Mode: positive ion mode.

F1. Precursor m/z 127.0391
53.0391 1 "C4H5+"
81.0340 1 "C5H5O+"
84.9603 1
85.0652 1
109.0283 2 "C6H5O2+"
127.0391 100 "C6H7O3+ precursor"
What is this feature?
Ion formula C6H7O3+; adduct and structure open. (p = 1.00). Elutes at 4.1 min. Energy setting: 30.

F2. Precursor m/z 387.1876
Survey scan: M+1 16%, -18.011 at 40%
70.0652 87 "C4H8N+"
145.0606 4 "C5H9N2O3+"
169.1338 7 "C9H17N2O+"
215.1392 100 "C10H19N2O3+"
224.1032 14 "C10H14N3O3+"
252.0981 14 "C11H14N3O4+"
270.1089 7 "C11H16N3O5+"
323.1719 10 "C15H23N4O4+"
341.1815 7 "C15H25N4O5+"
369.1767 9 "C16H25N4O6+"
387.1874 17 "C16H27N4O7+ precursor"
Identity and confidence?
C16H27N4O7+; most likely C16H26N4O7 as [M+H]+. No structure assigned. Likely class: Polypeptides. (p = 0.99). Elutes at 4.1 min. Energy setting: 30.
Structure candidates for C16H26N4O7 [M+H]+, most likely first: CC(C)C(NC(=O)C1CCCN1C(=O)CNC(=O)C(N)CC(=O)O)C(=O)O (in silico): 0.19; other: 0.81

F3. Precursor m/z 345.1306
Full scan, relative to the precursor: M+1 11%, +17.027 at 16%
70.0652 1 "C4H8N+"
72.0806 1 "C4H10N+"
84.0812 1 "C5H10N+"
86.0352 1
86.0969 1 "C5H12N+"
111.0549 1 "C5H7N2O+"
116.0705 1 "C5H10NO2+"
129.1023 1
132.0446 5 "C8H6NO+"
134.0602 1 "C8H8NO+"
194.0666 1 "C7H8N5O2+"
195.0756 1
232.1081 1 "C12H14N3O2+"
242.0924 2 "C13H12N3O2+"
257.1131 2
259.1193 8 "C13H15N4O2+"
284.1146 8 "C14H14N5O2+"
299.1254 2 "C14H15N6O2+"
301.1409 1 "C14H17N6O2+"
302.1249 9 "C14H16N5O3+"
303.1186 1
327.1197 8 "C15H15N6O3+"
345.1307 100 "C15H17N6O4+ precursor"
Which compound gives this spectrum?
Best ion formula, uncertain: C15H17N6O4+. (p = 0.51). Elutes at 4.1 min. Energy setting: 30.

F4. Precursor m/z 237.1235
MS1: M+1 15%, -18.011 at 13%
72.0808 11 "C4H10N+"
84.0813 13 "C5H10N+"
94.0655 6 "C6H8N+"
148.1122 71 "C10H14N+"
158.0965 12 "C11H12N+"
175.1232 100 "C11H15N2+"
176.1071 6 "C11H14NO+"
219.1130 9 "C12H15N2O2+"
237.1223 14 "C12H17N2O3+ precursor"
Identity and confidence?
Ion formula C12H17N2O3+; adduct and structure open. (p = 1.00). Elutes at 4.1 min. Energy setting: 30.

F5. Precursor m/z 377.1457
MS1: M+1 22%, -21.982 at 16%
70.0653 6 "C4H8N+"
84.0812 10 "C5H10N+"
86.0969 9 "C5H12N+"
217.1376 4
229.0972 23 "C13H13N2O2+"
239.0818 18 "C14H11N2O2+"
256.1091 4 "C14H14N3O2+"
257.0926 4 "C14H13N2O3+"
282.0876 37 "C15H12N3O3+"
300.0988 15 "C15H14N3O4+"
317.1143 4 "C16H17N2O5+"
334.1404 4 "C16H20N3O5+"
360.1193 100 "C17H18N3O6+"
377.1443 15 "C17H21N4O6+ precursor"
Best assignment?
Ion formula C17H21N4O6+; adduct and structure open. (p = 1.00). Elutes at 4.2 min. Energy setting: 30.

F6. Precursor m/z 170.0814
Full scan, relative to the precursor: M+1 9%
96.0813 6 "C6H10N+"
106.0649 2 "C7H8N+"
110.0601 49 "C6H8NO+"
124.0758 57 "C7H10NO+"
134.0596 3 "C8H8NO+"
152.0708 30 "C8H10NO2+"
170.0814 100 "C8H12NO3+ precursor"
What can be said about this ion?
Ion formula C8H12NO3+; adduct and structure open. (p = 1.00). Elutes at 4.1 min. Energy setting: 30.

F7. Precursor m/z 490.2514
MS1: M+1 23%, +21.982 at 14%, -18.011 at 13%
56.0495 12 "C3H6N+"
70.0653 58 "C4H8N+"
72.0806 40 "C4H10N+"
74.0599 11 "C3H8NO+"
84.0447 34 "C4H6NO+"
84.0811 38 "C5H10N+"
86.0969 100 "C5H12N+"
101.0712 43 "C4H9N2O+"
102.0549 17 "C4H8NO2+"
116.0707 19 "C5H10NO2+"
120.0657 20 "C4H10NO3+"
129.0657 16 "C5H9N2O2+"
129.1024 10 "C6H13N2O+"
130.0491 13 "C5H8NO3+"
147.0757 15 "C5H11N2O3+"
150.8142 8
173.0566 10 "C6H9N2O4+"
173.0924 28 "C7H13N2O3+"
185.1289 9 "C9H17N2O2+"
197.1280 30 "C10H17N2O2+"
201.0873 22 "C8H13N2O4+"
201.1251 17
213.0864 15 "C9H13N2O4+"
215.1392 35 "C10H19N2O3+"
225.1225 10
230.1130 50 "C9H16N3O4+"
231.0983 32 "C9H15N2O5+"
239.8205 9
248.1242 39 "C9H18N3O5+"
272.1243 11 "C11H18N3O5+"
288.0826 13 "C10H14N3O7+"
353.1823 35 "C16H25N4O5+"
371.1913 20
454.2301 27 "C20H32N5O7+"
472.2477 13
490.2461 30 "C20H36N5O9+ precursor"
Which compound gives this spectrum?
C20H36N5O9+; most likely C20H35N5O9 as [M+H]+. No structure assigned. (p = 0.90). Elutes at 4.1 min. Energy setting: 30.

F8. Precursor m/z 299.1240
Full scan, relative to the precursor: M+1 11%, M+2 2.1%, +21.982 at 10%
70.0651 5 "C4H8N+"
84.0813 7 "C5H10N+"
86.0969 6 "C5H12N+"
87.0443 8 "C4H7O2+"
116.0708 5 "C5H10NO2+"
148.0760 4 "C9H10NO+"
160.0764 7 "C10H10NO+"
176.0704 5 "C10H10NO2+"
178.0865 22 "C10H12NO2+"
194.0815 39 "C10H12NO3+"
196.0975 5 "C10H14NO3+"
203.0826 4 "C11H11N2O2+"
204.0661 7 "C11H10NO3+"
218.0814 4 "C12H12NO3+"
221.0923 30 "C11H13N2O3+"
222.0763 83 "C11H12NO4+"
236.0919 21 "C12H14NO4+"
239.1028 63 "C11H15N2O4+"
246.0763 37 "C13H12NO4+"
263.1032 12 "C13H15N2O4+"
264.0869 100 "C13H14NO5+"
281.1152 5
282.0969 8 "C13H16NO6+"
299.1225 11 "C13H19N2O6+ precursor"
Best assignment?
Ion formula C13H19N2O6+; adduct and structure open. (p = 0.94). Elutes at 4.1 min. Energy setting: 30.

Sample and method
Instrument: Thermo Q Exactive Orbitrap
Run type: pooled QC
Sample metadata: material: Feces; chromatography: Reversed phase; Thermo Hypersil GOLD aQ (100 x 2.1mm,1.9um)
Title: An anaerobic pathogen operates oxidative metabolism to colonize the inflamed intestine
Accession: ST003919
